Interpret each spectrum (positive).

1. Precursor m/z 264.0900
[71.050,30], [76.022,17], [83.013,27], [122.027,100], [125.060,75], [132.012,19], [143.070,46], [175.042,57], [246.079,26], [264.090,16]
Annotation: Fragments: 175.042 C7H11O3S+, 143.070 C7H11O3+, 125.060 C7H9O2+, 122.027 C3H8NO2S+, 83.013 C4H3O2+, 71.050 C4H7O+. Likely formula C10H17NO5S ([M+H]+, ion C10H18NO5S+). Likely class: Carboxylic acids and derivatives. Confidence 0.97. RT 0.8 min.

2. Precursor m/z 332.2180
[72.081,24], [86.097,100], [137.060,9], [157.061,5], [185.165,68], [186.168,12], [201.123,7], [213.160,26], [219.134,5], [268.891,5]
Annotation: Fragment formulas: 185.165 C10H21N2O+, 86.097 C5H12N+. Likely formula C15H29N3O5 ([M+H]+, ion C15H30N3O5+). Confidence 0.96. RT 0.7 min.
Chance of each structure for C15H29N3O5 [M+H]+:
Leu-Val-Thr, CC(C)CC(N)C(=O)NC(C(=O)NC(C(=O)O)C(C)O)C(C)C, p=0.09
Ile-Val-Thr, CCC(C)C(N)C(=O)NC(C(=O)NC(C(=O)O)C(C)O)C(C)C, p=0.03
none of these, p=0.88

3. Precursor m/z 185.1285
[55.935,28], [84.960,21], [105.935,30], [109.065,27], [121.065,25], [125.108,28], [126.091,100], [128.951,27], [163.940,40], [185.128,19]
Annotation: Fragment formulas: 126.091 C7H12NO+, 125.108 C7H13N2+, 121.065 C8H9O+, 109.065 C7H9O+. Likely formula C9H16N2O2 ([M+H]+, ion C9H17N2O2+). Confidence 0.91. RT 0.7 min.
Chance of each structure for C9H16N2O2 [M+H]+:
N-[3-(2-oxopyrrolidin-1-yl)propyl]acetamide, CC(=O)NCCCN1CCCC1=O, p=0.19
N-(4-acetamidobutyl)prop-2-enamide, C=CC(=O)NCCCCNC(C)=O (in silico), p=0.10
none of these, p=0.71

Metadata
Source: Homo sapiens
Instrument: Q Exactive
Study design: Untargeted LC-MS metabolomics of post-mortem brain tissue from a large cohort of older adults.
This injection: material: brain tissue
Dataset: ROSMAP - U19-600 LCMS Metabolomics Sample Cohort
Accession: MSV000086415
